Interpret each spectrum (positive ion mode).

Spectrum(spectrum_id="F1", z="1+", precursor_mz=422.2379, masses=[67.0549,81.0703,85.0288,91.0545,105.0700,119.0855,121.1011,123.1168,147.1166,165.1271,193.1219,197.1531,225.1479,243.1585], heights=[23,73,31,25,29,30,19,23,100,55,34,20,29,72], label=["C5H7+","C6H9+","C4H5O2+","C7H7+","C8H9+","C9H11+","C9H13+","C9H15+","C11H15+","C11H17O+","C12H17O2+","C12H21O2+","C13H21O3+ loss of C6H15NO6","C13H23O4+ loss of C6H13NO5"])
Assignment: Likely formula C19H32O9 ([M+NH4]+, ion C19H36NO9+). CE 27.5.

Spectrum(spectrum_id="F2", z="1+", precursor_mz=422.2380, masses=[81.0704,85.0290,93.0702,95.0859,105.0702,107.0857,119.0854,133.1011,151.1116,161.1323,177.1271,181.1219,189.1275,207.1376], heights=[33,34,40,43,52,83,58,85,72,40,35,100,33,85], label=["C6H9+","C4H5O2+","C7H9+","C7H11+","C8H9+","C8H11+","C9H11+","C10H13+","C10H15O+","","","","C13H17O+","C13H19O2+"])
Assignment: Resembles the [M+NH4]+ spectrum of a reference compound (CC(=O)CCC1=C(C)C(OC2OC(CO)C(O)C(O)C2O)C(O)CC1(C)C, m/z 406.2435); the precursor differs by +O. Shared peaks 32, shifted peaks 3. Formula C19H32O9, [M+NH4]+. The scaffold is a hypothesis. CE 27.5.

Spectrum(spectrum_id="F3", z="1+", precursor_mz=422.2381, masses=[69.0705,85.0288,93.0701,107.0857,109.0649,119.0855,121.1011,123.0804,153.0180,165.0907,195.1377,207.1012,225.1120,225.1475], heights=[22,23,20,22,22,29,27,38,31,100,36,20,36,21], label=["C5H9+","C4H5O2+","C7H9+","C8H11+","C7H9O+","C9H11+","C9H13+","C8H11O+","C7H5O4+","C10H13O2+","C12H19O2+","C12H15O3+","C12H17O4+ loss of C7H19NO5",""])
Assignment: Likely formula C19H32O9 ([M+NH4]+, ion C19H36NO9+). CE 27.5.

Spectrum(spectrum_id="F4", z="1+", precursor_mz=422.2896, masses=[55.0550,57.0707,59.9914,67.9777,69.0704,71.0862,85.1015,87.0445,89.0601,95.0855,113.1324,121.0283,121.0920,149.0231], heights=[1,17,1,1,1,19,1,3,2,2,2,4,1,100], label=["","C4H9+","","","","C5H11+","","","","","","","","C8H5O3+"])
Assignment: The ion is C24H40NO5+. Likely class: Benzene and substituted derivatives. CE 27.5.

Spectrum(spectrum_id="F5", z="1+", precursor_mz=422.2899, masses=[57.0707,58.0657,65.0391,70.0658,71.0860,81.0703,88.0761,93.0700,102.0915,139.0387,149.0232,193.0493,256.2629,422.2891], heights=[8,2,3,19,3,2,19,2,15,2,100,90,40,66], label=["C4H9+","","","C4H8N+","","","C4H10NO+","","C5H12NO+","","C8H5O3+","C10H9O4+","C16H34NO+ loss of C8H6O4","precursor"])
Assignment: The ion is C24H40NO5+. Likely class: Benzene and substituted derivatives. CE 27.5.

Spectrum(spectrum_id="F6", z="1+", precursor_mz=423.1256, masses=[79.0548,81.0703,85.0287,93.0702,95.0857,105.0703,107.0860,113.0575,121.1011,207.1382,225.1481,226.1511,261.0727,423.1249], heights=[3,6,3,4,3,4,5,13,4,5,6,5,100,54], label=["","C6H9+","","","","","C8H11+","C4H10NaO2+","C9H13+","C13H19O2+","C13H21O3+ loss of C5H3NaO7","","C12H14NaO5+ loss of C6H10O5","precursor"])
Assignment: Likely formula C18H24O10 ([M+Na]+, ion C18H24NaO10+). CE 27.5.

Spectrum(spectrum_id="F7", z="1+", precursor_mz=423.1257, masses=[69.0705,81.0706,99.0443,107.0857,111.0805,113.0576,115.0757,121.1012,139.1117,199.1327,207.1374,225.1478,261.0727,423.1252], heights=[14,4,9,5,5,7,4,4,8,7,4,9,100,50], label=["C5H9+","C6H9+","C5H7O2+","C8H11+","C7H11O+","C4H10NaO2+","","C9H13+","C9H15O+","C11H19O3+","C13H19O2+","C13H21O3+ loss of C5H3NaO7","C12H14NaO5+ loss of C6H10O5","precursor"])
Assignment: Likely formula C18H24O10 ([M+Na]+, ion C18H24NaO10+). CE 27.5.

Spectrum(spectrum_id="F8", z="1+", precursor_mz=423.1435, masses=[67.0550,81.0703,91.0546,95.0497,109.1013,113.0233,121.0283,123.0440,131.0338,151.0392,179.0337,197.0442,273.0753,423.1423], heights=[2,1,1,2,1,1,1,1,2,3,100,25,23,1], label=["","","","","","","","","","","C9H7O4+","C9H9O5+","C15H13O5+ loss of C9H10O2","precursor"])
Assignment: Precursor ion composition C24H23O7+; no structure assigned. CE 27.5.

Spectrum(spectrum_id="F9", z="1+", precursor_mz=423.3252, masses=[67.0549,79.0546,81.0704,91.0546,93.0702,95.0859,105.0701,107.0858,119.0856,121.1013,131.0855,133.1011,145.1009,159.1167], heights=[33,34,95,53,100,71,84,79,95,41,31,31,39,52], label=["C5H7+","C6H7+","C6H9+","C7H7+","C7H9+","C7H11+","C8H9+","C8H11+","C9H11+","C9H13+","C10H11+","C10H13+","C11H13+","C12H15+"])
Assignment: The ion is C29H43O2+. CE 27.5.

Spectrum(spectrum_id="F10", z="1+", precursor_mz=424.1811, masses=[53.0394,55.0550,57.0343,71.0498,81.0340,83.0496,85.0289,95.0496,121.1014,123.0441,129.0545,147.0651,167.1431,209.1533], heights=[5,7,14,98,98,9,100,11,6,7,22,11,5,13], label=["","","C3H5O+","C4H7O+","C5H5O+","C5H7O+","C4H5O2+","C6H7O+","","C7H7O2+","C6H9O3+","C6H11O4+","",""])
Assignment: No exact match. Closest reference: Verbasoside, CC1OC(OC2C(O)C(CO)OC(OCCc3ccc(O)c(O)c3)C2O)C(O)C(O)C1O ([M+NH4]+ 480.2076), shifted by -56.0262 (-C3H4O). 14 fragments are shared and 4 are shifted. Formula C17H26O11, [M+NH4]+. The link is tentative. CE 27.5.

Spectrum(spectrum_id="F11", z="1+", precursor_mz=424.2535, masses=[55.0550,81.0703,93.0701,105.0700,107.0857,109.1013,119.0855,121.1010,133.1010,151.1114,161.1322,191.1428,209.1531,227.1638], heights=[23,24,29,40,28,22,44,19,38,23,100,34,28,27], label=["C4H7+","C6H9+","C7H9+","C8H9+","C8H11+","C8H13+","C9H11+","C9H13+","C10H13+","C10H15O+","C12H17+","C13H19O+","C13H21O2+","C13H23O3+ loss of C6H15NO6"])
Assignment: Ion formula probably C19H38NO9+. CE 27.5.

Spectrum(spectrum_id="F12", z="1+", precursor_mz=425.3408, masses=[69.0705,81.0704,93.0703,95.0858,105.0701,107.0859,109.1014,119.0856,121.1011,133.1013,145.1011,147.1168,149.1324,159.1167], heights=[37,97,100,95,97,71,57,95,49,52,44,38,43,48], label=["C5H9+","C6H9+","C7H9+","C7H11+","C8H9+","C8H11+","C8H13+","C9H11+","C9H13+","C10H13+","C11H13+","C11H15+","C11H17+","C12H15+"])
Assignment: The ion is C29H45O2+. CE 27.5.
Candidates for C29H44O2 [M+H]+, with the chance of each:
0.07 C=C(C)C1CCC2(C=O)CCC3(C)C(CCC4C5(C)CCC(=O)C(C)C5CCC43C)C12
0.07 CC1CCC2(C=O)CCC3(C)C(=CCC4C5(C)CCC(=O)C(C)(C)C5CCC43C)C2C1
0.86 something else

Spectrum(spectrum_id="F13", z="1+", precursor_mz=425.3409, masses=[69.0705,79.0547,81.0704,91.0545,93.0702,95.0858,105.0701,107.0857,109.1013,119.0856,121.1012,133.1012,145.1014,159.1168], heights=[42,35,84,37,98,83,100,62,37,84,44,39,40,36], label=["C5H9+","C6H7+","C6H9+","C7H7+","C7H9+","C7H11+","C8H9+","C8H11+","C8H13+","C9H11+","C9H13+","C10H13+","C11H13+","C12H15+"])
Assignment: The ion is C29H45O2+. CE 27.5.
Candidates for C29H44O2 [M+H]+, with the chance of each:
0.07 C=C(C)C1CCC2(C=O)CCC3(C)C(CCC4C5(C)CCC(=O)C(C)C5CCC43C)C12
0.07 CC1CCC2(C=O)CCC3(C)C(=CCC4C5(C)CCC(=O)C(C)(C)C5CCC43C)C2C1
0.86 something else

Spectrum(spectrum_id="F14", z="1+", precursor_mz=425.3775, masses=[67.0549,69.0703,81.0702,89.0598,93.0702,95.0856,105.0701,107.0858,109.1015,119.0851,121.1011,135.1168,147.1168,425.3773], heights=[20,47,100,24,57,86,25,62,54,43,68,23,20,46], label=["C5H7+","C5H9+","C6H9+","","C7H9+","C7H11+","C8H9+","C8H11+","C8H13+","C9H11+","C9H13+","C10H15+","C11H15+","precursor"])
Assignment: The ion is C30H49O+. Likely class: Prenol lipids. CE 27.5.

Spectrum(spectrum_id="F15", z="1+", precursor_mz=426.1391, masses=[69.0705,79.0547,97.0651,123.0441,135.0438,145.0279,159.0439,161.0230,161.0585,163.0387,173.0231,215.0699,241.0851,259.0959], heights=[12,11,100,5,11,8,6,16,5,48,36,43,5,87], label=["C5H9+","C6H7+","C6H9O+","C7H7O2+","C8H7O2+","C9H5O2+","C10H7O2+","C9H5O3+","","C9H7O3+","","C13H11O3+","C15H13O3+ loss of C4H11NO7","C15H15O4+ loss of C4H9NO6"])
Assignment: Likely formula C19H20O10 ([M+NH4]+, ion C19H24NO10+). CE 27.5.

Spectrum(spectrum_id="F16", z="1+", precursor_mz=426.1395, masses=[67.0550,69.0706,79.0548,89.0389,97.0651,117.0338,135.0439,145.0283,163.0388,189.0544,213.0908,217.0495,241.0855,259.0961], heights=[9,23,14,7,36,10,26,23,100,8,7,12,65,51], label=["C5H7+","C5H9+","C6H7+","C7H5+","C6H9O+","C8H5O+","C8H7O2+","C9H5O2+","C9H7O3+","C11H9O3+","C14H13O2+","C12H9O4+","C15H13O3+ loss of C4H11NO7","C15H15O4+ loss of C4H9NO6"])
Assignment: Likely formula C19H20O10 ([M+NH4]+, ion C19H24NO10+). CE 27.5.

Spectrum(spectrum_id="F17", z="1+", precursor_mz=426.1756, masses=[69.0341,85.0289,91.0546,93.0702,97.0288,103.0546,121.0648,127.0389,138.0912,289.0922], heights=[2,5,2,4,2,3,73,100,18,4], label=["","C4H5O2+","","","","","C8H9O+","C6H7O3+","C8H12NO+",""])
Assignment: The ion is C20H28NO9+. CE 27.5.

Spectrum(spectrum_id="F18", z="1+", precursor_mz=426.2329, masses=[55.0551,57.0343,71.0498,73.0290,75.0446,83.0496,85.0289,97.0287,111.0442,127.0387,129.0545,147.0651,164.0916,189.0544], heights=[3,14,83,3,6,9,100,4,4,4,24,14,3,8], label=["","C3H5O+","C4H7O+","","C3H7O2+","C5H7O+","C4H5O2+","","C6H7O2+","","C6H9O3+","C6H11O4+","","C11H9O3+"])
Assignment: Likely formula C18H32O10 ([M+NH4]+, ion C18H36NO10+). Likely class: Fatty Acyls. CE 27.5.
Candidates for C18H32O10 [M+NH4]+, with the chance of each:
0.17 CCC=CCCOC1OC(COC2OC(C)C(O)C(O)C2O)C(O)C(O)C1O
0.83 something else

Spectrum(spectrum_id="F19", z="1+", precursor_mz=426.2330, masses=[57.0343,69.0341,71.0498,73.0289,75.0447,83.0497,85.0289,97.0288,111.0442,127.0388,129.0546,145.0491,147.0650,179.0336], heights=[13,4,73,4,5,10,100,5,5,6,25,5,13,33], label=["C3H5O+","","C4H7O+","","C3H7O2+","C5H7O+","C4H5O2+","C5H5O2+","C6H7O2+","C6H7O3+","C6H9O3+","C6H9O4+","C6H11O4+","C9H7O4+"])
Assignment: Likely formula C18H32O10 ([M+NH4]+, ion C18H36NO10+). Likely class: Fatty Acyls. CE 27.5.
Candidates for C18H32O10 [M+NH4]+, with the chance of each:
0.17 CCC=CCCOC1OC(COC2OC(C)C(O)C(O)C2O)C(O)C(O)C1O
0.83 something else

Spectrum(spectrum_id="F20", z="1+", precursor_mz=427.3567, masses=[55.0550,57.0707,69.0705,81.0704,83.0861,95.0859,109.1014,137.0959,149.0960,163.1116,165.0908,177.0907,205.1220,427.3575], heights=[17,9,49,11,11,8,9,15,14,8,100,8,10,11], label=["C4H7+","C4H9+","C5H9+","C6H9+","C6H11+","C7H11+","C8H13+","C9H13O+","C10H13O+","C11H15O+","C10H13O2+","C11H13O2+","C13H17O2+","precursor"])
Assignment: The ion is C29H47O2+. Likely class: Prenol lipids. CE 27.5.

Spectrum(spectrum_id="F21", z="1+", precursor_mz=427.3568, masses=[55.0550,67.0549,69.0705,81.0703,83.0860,93.0703,95.0859,109.1013,119.0855,137.0960,149.0960,165.0908,205.1224,427.3579], heights=[12,8,34,12,10,7,12,11,7,18,11,100,7,15], label=["C4H7+","C5H7+","C5H9+","C6H9+","C6H11+","C7H9+","C7H11+","C8H13+","C9H11+","C9H13O+","C10H13O+","C10H13O2+","C13H17O2+","precursor"])
Assignment: The ion is C29H47O2+. Likely class: Prenol lipids. CE 27.5.

Spectrum(spectrum_id="F22", z="1+", precursor_mz=428.2275, masses=[67.0549,69.0340,81.0703,83.0498,85.0290,91.0547,93.0702,95.0496,119.0855,147.0802,165.0541,175.0747,231.1370,249.1479], heights=[15,19,16,13,13,14,18,19,34,67,16,14,17,100], label=["C5H7+","C4H5O+","C6H9+","C5H7O+","C4H5O2+","C7H7+","C7H9+","C6H7O+","C9H11+","C10H11O+","C9H9O3+","C11H11O2+","","C15H21O3+ loss of C6H13NO5"])
Assignment: Likely formula C21H30O8 ([M+NH4]+, ion C21H34NO8+). CE 27.5.

Spectrum(spectrum_id="F23", z="1+", precursor_mz=428.2279, masses=[67.0549,69.0342,83.0496,85.0289,91.0547,93.0704,95.0498,107.0860,119.0857,147.0804,165.0546,175.0756,231.1377,249.1480], heights=[13,23,13,13,20,18,16,12,34,64,14,13,18,100], label=["C5H7+","C4H5O+","C5H7O+","C4H5O2+","C7H7+","C7H9+","C6H7O+","C8H11+","C9H11+","C10H11O+","C9H9O3+","C11H11O2+","C15H19O2+ loss of C6H15NO6","C15H21O3+ loss of C6H13NO5"])
Assignment: Likely formula C21H30O8 ([M+NH4]+, ion C21H34NO8+). CE 27.5.

Spectrum(spectrum_id="F24", z="1+", precursor_mz=428.2487, masses=[57.0342,69.0342,71.0498,73.0291,75.0446,83.0496,85.0289,97.0287,111.0443,127.0387,129.0544,145.0492,147.0650,164.0912], heights=[14,3,80,4,5,8,100,5,4,4,26,5,13,4], label=["C3H5O+","","C4H7O+","","C3H7O2+","C5H7O+","C4H5O2+","C5H5O2+","C6H7O2+","C6H7O3+","C6H9O3+","C6H9O4+","C6H11O4+","C6H14NO4+"])
Assignment: Likely formula C18H34O10 ([M+NH4]+, ion C18H38NO10+). Likely class: Fatty Acyls. CE 27.5.
Candidates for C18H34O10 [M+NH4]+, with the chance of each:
0.06 CCCCCCOC1OC(COC2OC(C)C(O)C(O)C2O)C(O)C(O)C1O (in silico)
0.04 CCCCCCOC1OC(CO)C(O)C(O)C1OC1OC(C)C(O)C(O)C1O
0.90 something else

Spectrum(spectrum_id="F25", z="1+", precursor_mz=428.2489, masses=[55.0550,57.0343,69.0342,71.0498,75.0446,83.0497,85.0289,87.0445,97.0285,111.0443,127.0391,129.0545,145.0490,147.0652], heights=[3,12,4,75,6,11,100,3,6,5,5,26,5,12], label=["","C3H5O+","C4H5O+","C4H7O+","C3H7O2+","C5H7O+","C4H5O2+","","C5H5O2+","C6H7O2+","C6H7O3+","C6H9O3+","C6H9O4+","C6H11O4+"])
Assignment: Likely formula C18H34O10 ([M+NH4]+, ion C18H38NO10+). Likely class: Fatty Acyls. CE 27.5.
Candidates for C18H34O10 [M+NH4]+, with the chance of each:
0.06 CCCCCCOC1OC(COC2OC(C)C(O)C(O)C2O)C(O)C(O)C1O (in silico)
0.04 CCCCCCOC1OC(CO)C(O)C(O)C1OC1OC(C)C(O)C(O)C1O
0.90 something else

Spectrum(spectrum_id="F26", z="1+", precursor_mz=428.3732, masses=[55.0550,57.0706,60.0452,67.0549,74.0606,81.0702,87.0809,88.0761,93.0703,95.0857,165.0912,174.1492,396.3455,428.3726], heights=[29,29,28,8,12,10,67,20,6,9,13,9,9,100], label=["C4H7+","C4H9+","C2H6NO+","C5H7+","C3H8NO+","C6H9+","C5H11O+","C4H10NO+","C7H9+","C7H11+","C10H13O2+","C9H20NO2+","","precursor"])
Assignment: The ion is C25H50NO4+. CE 27.5.

Spectrum(spectrum_id="F27", z="1+", precursor_mz=429.1542, masses=[67.0548,69.0340,85.0288,91.0546,93.0702,95.0495,111.0444,121.0646,123.0440,139.0387,139.0746,151.0389,258.1126,273.0757], heights=[2,2,2,4,12,4,2,6,100,44,2,9,2,2], label=["","","","C7H7+","C7H9+","C6H7O+","","C8H9O+","C7H7O2+","C7H7O3+","","C8H7O3+","",""])
Assignment: Ion formula probably C23H25O8+. CE 27.5.

Spectrum(spectrum_id="F28", z="1+", precursor_mz=429.2019, masses=[79.0548,85.0290,97.0651,211.0852,212.1067,222.0922,224.1070,233.1166,240.1017,258.1121,394.1643,411.1903,412.1746,429.2003], heights=[19,17,20,19,17,20,17,18,69,25,100,37,31,17], label=["C6H7+","C4H5O2+","C6H9O+","","C14H14NO+","C15H12NO+","C15H14NO+","C14H17O3+ loss of C9H12N2O3","C15H14NO2+ loss of C8H15NO4","C15H16NO3+ loss of C8H13NO3","C23H24NO5+ loss of H2O + NH3","C23H27N2O5+ loss of H2O","C23H26NO6+ loss of NH3","precursor"])
Assignment: The ion is C23H29N2O6+. CE 27.5.

Spectrum(spectrum_id="F29", z="1+", precursor_mz=429.3724, masses=[57.0706,71.0861,81.0704,95.0859,107.0857,135.0799,137.0958,149.0961,163.1117,165.0908,177.0910,191.1060,205.1224,429.3717], heights=[24,15,11,8,10,8,18,22,21,100,11,12,12,49], label=["C4H9+","C5H11+","C6H9+","C7H11+","C8H11+","C9H11O+","C9H13O+","C10H13O+","C11H15O+","C10H13O2+","C11H13O2+","C12H15O2+","C13H17O2+","precursor"])
Assignment: The ion is C29H49O2+. Likely class: Prenol lipids. CE 27.5.

Spectrum(spectrum_id="F30", z="1+", precursor_mz=429.3724, masses=[57.0706,67.0549,69.0705,71.0861,81.0703,93.0702,95.0858,109.1014,135.0806,137.0958,149.0959,163.1115,165.0907,429.3716], heights=[29,12,12,14,20,11,20,11,11,12,22,21,100,66], label=["C4H9+","C5H7+","C5H9+","C5H11+","C6H9+","C7H9+","C7H11+","C8H13+","C9H11O+","C9H13O+","C10H13O+","C11H15O+","C10H13O2+","precursor"])
Assignment: The ion is best explained as C29H49O2+. CE 27.5.

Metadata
Organism listed for the study: Cercis glabra
Mass spectrometer: Q Exactive
Study: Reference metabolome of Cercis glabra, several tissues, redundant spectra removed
